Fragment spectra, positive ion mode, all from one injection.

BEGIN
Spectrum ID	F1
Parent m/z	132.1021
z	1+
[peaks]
41.039 ... 29 C3H5+ (C3H9NO2 lost)
44.050 ... 62 C2H6N+ (C4H8O2 lost)
57.057 ... 7
58.065 ... 6 C3H8N+ (C3H6O2 lost)
69.069 ... 78 C5H9+ (CH5NO2 lost)
86.096 ... 100 C5H12N+ (CH2O2 lost)
90.902 ... 5
END
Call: C6H13NO2, [M+H]+: Isoleucine or an isomer (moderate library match). CCC(C)C(N)C(=O)O Ambiguous: Norleucine (CCCCC(N)C(=O)O) fits too. Belongs to Organic acids and derivatives > Carboxylic acids and derivatives. Observed at 113 s.

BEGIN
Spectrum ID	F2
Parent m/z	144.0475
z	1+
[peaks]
42.034 ... 23 C2H4N+
44.980 ... 65 CHS+ (C5H9NO lost)
46.996 ... 11
51.939 ... 15
55.055 ... 35 C4H7+ (C2H3NOS lost)
55.935 ... 68
56.049 ... 6 C3H6N+ (C3H4OS lost)
58.065 ... 45 C3H8N+ (C3H2OS lost)
58.995 ... 100 C2H3S+ (C4H7NO lost)
65.039 ... 13 C5H5+ (CH5NOS lost)
69.032 ... 14 C4H5O+ (C2H5NS lost)
73.009 ... 44 C3H5S+ (C3H5NO lost)
82.064 ... 12 C5H8N+ (CH2OS lost)
84.081 ... 6 C5H10N+ (COS lost)
84.943 ... 12
97.051 ... 19
99.025 ... 74 C5H7S+ (CH3NO lost)
110.059 ... 7 C6H8NO+ (H2S lost)
END
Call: Ion C6H10NOS+, likely [M+H]+ of C6H9NOS; structure open. Confidence 0.94. Observed at 152 s.

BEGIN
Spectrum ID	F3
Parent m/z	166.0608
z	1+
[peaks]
68.050 ... 22 C4H6N+ (C3H2N2O2 lost)
81.044 ... 10 C4H5N2+ (C3H3NO2 lost)
82.052 ... 8
83.059 ... 54 C4H7N2+ (C3HNO2 lost)
93.044 ... 24 C5H5N2+ (C2H3NO2 lost)
95.060 ... 38 C5H7N2+ (C2HNO2 lost)
96.088 ... 6
110.071 ... 100 C5H8N3+ (C2O2 lost)
111.054 ... 25
119.989 ... 12
120.045 ... 8
120.067 ... 11
122.073 ... 8
123.066 ... 8
123.086 ... 7
133.908 ... 5
138.065 ... 5 C6H8N3O+ (CO lost)
148.047 ... 12
END
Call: The ion is C7H8N3O2+. Likely class: Carboxylic acids and derivatives. Confidence 1.00. Observed at 360 s.

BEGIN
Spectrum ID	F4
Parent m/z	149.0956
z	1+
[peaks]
41.038 ... 20 C3H5+
43.054 ... 28 C3H7+
53.038 ... 21 C4H5+ (C6H8O lost)
59.931 ... 23
61.040 ... 30
65.039 ... 100 C5H5+ (C5H8O lost)
67.054 ... 47 C5H7+ (C5H6O lost)
71.953 ... 62
77.038 ... 40 C6H5+ (C4H8O lost)
79.054 ... 30 C6H7+ (C4H6O lost)
81.070 ... 27 C6H9+ (C4H4O lost)
91.052 ... 38
93.033 ... 70 C6H5O+ (C4H8 lost)
93.069 ... 25 C7H9+ (C3H4O lost)
106.064 ... 28
106.992 ... 32
121.028 ... 37
121.062 ... 21
END
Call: The ion is C10H13O+. Confidence 0.97. Observed at 429 s.

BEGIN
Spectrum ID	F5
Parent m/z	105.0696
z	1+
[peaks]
46.987 ... 6
51.023 ... 20 C4H3+ (C4H6 lost)
55.935 ... 4
77.039 ... 100 C6H5+ (C2H4 lost)
78.017 ... 7
79.054 ... 11 C6H7+ (C2H2 lost)
103.056 ... 8
END
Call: The ion is C8H9+. Confidence 1.00. Observed at 503 s.

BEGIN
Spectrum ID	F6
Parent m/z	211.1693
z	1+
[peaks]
43.054 ... 45 C3H7+
55.054 ... 100 C4H7+
57.033 ... 35 C3H5O+
83.051 ... 23
85.063 ... 19 C5H9O+
91.959 ... 31
95.086 ... 49 C7H11+
99.043 ... 80 C5H7O2+
101.095 ... 43 C6H13O+
106.956 ... 27
115.056 ... 13
121.102 ... 20 C9H13+ (C4H10O2 lost)
135.114 ... 39
147.116 ... 25 C11H15+ (C2H8O2 lost)
151.861 ... 27
155.082 ... 14
165.866 ... 39
175.145 ... 13
END
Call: The ion is C13H23O2+. Confidence 0.99. Observed at 531 s.
Ranked candidates for C13H22O2 [M+H]+: 1,5-Dimethyl-1-vinylhex-4-enyl propionate, C=CC(C)(CCC=C(C)C)OC(=O)CC 23% | Neryl propionate, CCC(=O)OCC=C(C)CCC=C(C)C 16% | [(3E)-4,8-dimethylnona-3,7-dienyl] acetate, CC(=O)OCCC=C(C)CCC=C(C)C 5% | something else 56%

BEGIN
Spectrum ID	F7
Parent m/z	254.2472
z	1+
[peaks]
56.050 ... 51 C3H6N+
69.069 ... 53 C5H9+
71.049 ... 46 C4H7O+
71.086 ... 30 C5H11+
75.018 ... 27
79.054 ... 36 C6H7+
81.070 ... 47 C6H9+
86.060 ... 45 C4H8NO+
95.086 ... 31 C7H11+
96.088 ... 32
111.115 ... 48
146.024 ... 31
166.159 ... 37 C11H20N+ (C5H12O lost)
180.107 ... 28
181.082 ... 26
195.134 ... 42
224.235 ... 27
254.246 ... 100 precursor
END
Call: The ion is C16H32NO+. Confidence 0.97. Observed at 579 s.

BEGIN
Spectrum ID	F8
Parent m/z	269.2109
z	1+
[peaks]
43.055 ... 75 C3H7+
55.054 ... 32 C4H7+
57.070 ... 60 C4H9+
61.041 ... 29
71.086 ... 84 C5H11+
79.054 ... 100 C6H7+
83.086 ... 42 C6H11+
95.085 ... 85 C7H11+
97.064 ... 23 C6H9O+
99.080 ... 25 C6H11O+
109.102 ... 33 C8H13+
123.117 ... 21 C9H15+
135.115 ... 21
137.095 ... 34 C9H13O+
185.058 ... 25
205.196 ... 19 C15H25+ (CH2O2 + H2O lost)
251.201 ... 51 C16H27O2+ (H2O lost)
252.093 ... 21
END
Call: The ion is C16H29O3+. Confidence 0.96. Observed at 620 s.

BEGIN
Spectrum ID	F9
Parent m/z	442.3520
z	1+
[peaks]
60.081 ... 25 C3H10N+
62.984 ... 22
85.028 ... 80 C4H5O2+
86.031 ... 19
100.111 ... 100 C6H14N+
119.083 ... 17
133.083 ... 22
145.049 ... 46 C6H9O4+
185.153 ... 18 C11H21O2+
191.143 ... 28 C13H19O+
205.120 ... 27
205.154 ... 18
240.165 ... 18
269.193 ... 17
279.253 ... 27
380.230 ... 21
393.976 ... 24
442.351 ... 60 precursor
END
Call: CAR 18:1;O, C25H47NO5, [M+H]+; acylcarnitine by its class-specific fragments. The places of the oxygens and of any double bond are not determined. Observed at 622 s.

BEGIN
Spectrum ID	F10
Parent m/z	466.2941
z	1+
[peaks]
45.036 ... 47
46.068 ... 44
67.055 ... 40 C5H7+
86.097 ... 32 C5H12N+
104.108 ... 67 C5H14NO+
109.069 ... 73
121.104 ... 45
125.098 ... 45
184.072 ... 100 C5H15NO4P+
201.169 ... 48
289.155 ... 52 C14H26O4P+
289.196 ... 50
339.962 ... 38
367.294 ... 51 C19H44O4P+ (C3HNO3 lost)
405.154 ... 36
420.175 ... 50
422.935 ... 55
435.209 ... 40
END
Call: [M+H]+ of LPC 14:1, C22H44NO7P (rule-based lipid annotation). Double-bond position and branching are not determined. Observed at 628 s.

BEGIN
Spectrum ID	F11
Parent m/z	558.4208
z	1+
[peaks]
45.035 ... 52
57.069 ... 18 C4H9+
71.086 ... 25 C5H11+
74.096 ... 13
85.101 ... 61 C6H13+
89.060 ... 100 C4H9O2+
100.111 ... 17
127.146 ... 17
133.085 ... 82 C6H13O3+
142.937 ... 21
161.117 ... 11 C8H17O3+
177.112 ... 49 C8H17O4+
215.200 ... 16 C13H27O2+
259.227 ... 15 C15H31O3+
415.256 ... 24 C18H39O10+
540.337 ... 13
541.394 ... 50 C27H57O10+ (NH3 lost)
558.424 ... 24 precursor
END
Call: The ion is C27H60NO10+. Likely class: Organooxygen compounds. Confidence 0.99. Observed at 639 s.

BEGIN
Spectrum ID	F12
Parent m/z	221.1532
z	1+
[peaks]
55.055 ... 31 C4H7+
57.069 ... 27 C4H9+
58.073 ... 36
67.053 ... 43
77.039 ... 23 C6H5+
81.071 ... 100 C6H9+
90.976 ... 24
91.054 ... 85 C7H7+
93.069 ... 38 C7H9+
107.086 ... 40 C8H11+
110.953 ... 33
119.083 ... 72
123.079 ... 82
133.064 ... 49 C9H9O+ (C5H12O lost)
143.086 ... 34 C11H11+ (C3H10O2 lost)
156.974 ... 21
163.111 ... 24 C11H15O+ (C3H6O lost)
221.153 ... 38 precursor
END
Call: The ion is C14H21O2+. Confidence 1.00. Observed at 666 s.

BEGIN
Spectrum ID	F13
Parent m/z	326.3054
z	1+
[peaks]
44.049 ... 31 C2H6N+
45.032 ... 9 C2H5O+
62.060 ... 100 C2H8NO+
95.085 ... 16 C7H11+
97.063 ... 13
97.103 ... 10
98.983 ... 27
107.083 ... 12
125.058 ... 30
166.062 ... 6
177.108 ... 7
243.135 ... 10
252.795 ... 12
265.142 ... 10
266.246 ... 13 C17H32NO+ (C3H8O lost)
281.249 ... 10 C18H33O2+ (C2H7N lost)
309.277 ... 18 C20H37O2+ (NH3 lost)
326.303 ... 24 precursor
END
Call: Lipid: NAE 18:1 (C20H39NO2, [M+H]+). The chain is known only by its carbons and double bonds. Observed at 697 s.

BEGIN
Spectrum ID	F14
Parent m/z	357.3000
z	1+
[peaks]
57.070 ... 47 C4H9+
67.054 ... 80 C5H7+
69.070 ... 77 C5H9+
81.070 ... 53 C6H9+
82.073 ... 29
83.085 ... 88 C6H11+
93.070 ... 47 C7H9+
95.086 ... 70 C7H11+
97.101 ... 64 C7H13+
107.088 ... 43
117.072 ... 32
121.101 ... 100 C9H13+
123.116 ... 35 C9H15+
125.095 ... 57 C8H13O+
135.116 ... 74 C10H15+
163.147 ... 49
247.241 ... 80 C18H31+
265.254 ... 36 C18H33O+ (C3H8O3 lost)
END
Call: Level 3: C21H40O4 | [M+H]+ | MG 18:1 or isomer. The chain is known only by its carbons and double bonds. Belongs to monoacylglycerol. Observed at 703 s.

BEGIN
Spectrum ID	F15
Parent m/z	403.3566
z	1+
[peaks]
69.070 ... 28 C5H9+
71.049 ... 13 C4H7O+
71.085 ... 21 C5H11+
83.086 ... 17 C6H11+
93.070 ... 16 C7H9+
95.085 ... 19 C7H11+
97.102 ... 17 C7H13+
107.085 ... 21 C8H11+
119.085 ... 12 C9H11+
121.101 ... 27 C9H13+
135.117 ... 21 C10H15+
149.132 ... 12 C11H17+
151.150 ... 16
179.144 ... 13
205.196 ... 10 C15H25+
319.260 ... 11
339.197 ... 11
403.356 ... 100 precursor
END
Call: Level 4: C27H47O2+. Observed at 713 s.

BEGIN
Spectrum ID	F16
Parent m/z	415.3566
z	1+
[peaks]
57.070 ... 26 C4H9+
69.070 ... 21 C5H9+
81.070 ... 14 C6H9+
83.086 ... 34 C6H11+
95.084 ... 12
97.064 ... 14 C6H9O+
97.101 ... 18 C7H13+
109.102 ... 13 C8H13+
119.085 ... 94 C9H11+
121.104 ... 15
151.075 ... 13 C9H11O2+
153.094 ... 13
215.179 ... 12 C16H23+
245.181 ... 11
271.205 ... 14 C19H27O+
323.275 ... 13
397.343 ... 11 C28H45O+ (H2O lost)
415.354 ... 100 precursor
END
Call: Tentative composition C28H47O2+. Confidence 0.59. Observed at 715 s.

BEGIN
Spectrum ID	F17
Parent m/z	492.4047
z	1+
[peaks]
46.066 ... 100 C2H8N+
59.050 ... 13 C3H7O+
67.055 ... 14 C5H7+
79.055 ... 13 C6H7+
81.070 ... 37 C6H9+
85.063 ... 11
89.059 ... 14
149.130 ... 14
163.145 ... 18
191.178 ... 15 C14H23+
233.184 ... 13
239.159 ... 18
240.165 ... 29
251.201 ... 92 C16H27O2+
281.056 ... 12
427.819 ... 14
439.356 ... 26 C30H47O2+ (2 H2O + NH3 lost)
475.376 ... 11 C30H51O4+ (NH3 lost)
END
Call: The ion is C30H54NO4+. Confidence 0.92. Observed at 723 s.

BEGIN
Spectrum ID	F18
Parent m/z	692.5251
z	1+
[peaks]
86.096 ... 11 C5H12N+
184.073 ... 100 C5H15NO4P+
185.078 ... 7
186.077 ... 6
605.245 ... 6
692.524 ... 35 precursor
END
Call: Fragments are those of a phosphatidylcholine. Mass fits PC 29:0, C37H74NO8P, as [M+H]+. Observed at 798 s.

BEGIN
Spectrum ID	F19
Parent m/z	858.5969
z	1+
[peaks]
121.102 ... 13 C9H13+
184.073 ... 100 C5H15NO4P+
283.997 ... 19
293.009 ... 16
307.025 ... 22
478.337 ... 19
569.376 ... 10 C35H54O4P+
575.498 ... 9
592.260 ... 9
602.333 ... 11 C34H51O7P+•
699.422 ... 17 C40H62NO7P+•
710.906 ... 11
711.403 ... 11
780.557 ... 20 C44H79NO8P+ (C6H6 lost)
802.705 ... 11
807.570 ... 13
831.562 ... 14
858.595 ... 88 precursor
END
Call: phosphatidylcholine; PC 42:8; C50H84NO8P; [M+H]+. Observed at 833 s.

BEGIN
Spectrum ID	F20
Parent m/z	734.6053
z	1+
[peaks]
75.044 ... 5 C3H7O2+
96.089 ... 6
184.074 ... 100 C5H15NO4P+
334.100 ... 5
359.154 ... 6
734.596 ... 59
END
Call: [M+H]+ of PC O-33:0, C41H84NO7P (rule-based lipid annotation). Observed at 907 s.

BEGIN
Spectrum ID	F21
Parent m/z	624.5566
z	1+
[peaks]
55.055 ... 8 C4H7+
69.070 ... 26 C5H9+
95.085 ... 9 C7H11+
97.100 ... 13 C7H13+
105.066 ... 6
149.126 ... 5
206.054 ... 6
325.274 ... 96 C20H37O3+
339.287 ... 89 C21H39O3+
340.291 ... 6
353.205 ... 8
403.863 ... 9
556.985 ... 9
561.112 ... 9
563.258 ... 5
565.306 ... 7
589.513 ... 100
590.514 ... 9
END
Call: Fragments are those of a diacylglycerol. Mass fits DG 17:1_18:1, C38H70O5, as [M+NH4]+. Observed at 922 s.

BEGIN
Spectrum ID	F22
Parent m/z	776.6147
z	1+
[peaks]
46.066 ... 5 C2H8N+
86.097 ... 4 C5H12N+
124.999 ... 5 C2H6O4P+
184.073 ... 95 C5H15NO4P+
186.077 ... 8 C8H12NO4+
198.076 ... 5 C9H12NO4+
226.944 ... 6
776.616 ... 100 precursor
END
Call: Level 3: PC 35:0 | C43H86NO8P | [M+H]+. Observed at 928 s.

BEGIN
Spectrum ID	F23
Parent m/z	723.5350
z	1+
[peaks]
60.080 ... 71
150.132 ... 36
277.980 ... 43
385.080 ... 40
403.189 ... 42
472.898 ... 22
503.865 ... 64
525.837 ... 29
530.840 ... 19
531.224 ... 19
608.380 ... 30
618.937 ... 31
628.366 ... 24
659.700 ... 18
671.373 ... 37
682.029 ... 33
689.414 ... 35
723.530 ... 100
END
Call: Unassigned. Observed at 998 s.

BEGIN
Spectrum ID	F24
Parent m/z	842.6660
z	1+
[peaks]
46.065 ... 16 C2H8N+
184.073 ... 74 C5H15NO4P+
277.247 ... 7
288.243 ... 6
442.131 ... 5
512.841 ... 4
520.444 ... 7
526.388 ... 8 C26H57NO7P+
556.750 ... 4
632.828 ... 4
639.778 ... 9
644.706 ... 6 C45H90N+
697.402 ... 4
728.698 ... 6
758.516 ... 4
797.694 ... 3
826.689 ... 4
842.664 ... 100 precursor
END
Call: PC 40:2, C48H92NO8P, [M+H]+; phosphatidylcholine by its class-specific fragments. Sum composition; the individual chains are not resolved. Observed at 1026 s.

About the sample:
Source: Homo sapiens
Acquired on: 6545 Q-TOF LC/MS
Method: reversed-phase LC
Dose: 5 uL injection
Title: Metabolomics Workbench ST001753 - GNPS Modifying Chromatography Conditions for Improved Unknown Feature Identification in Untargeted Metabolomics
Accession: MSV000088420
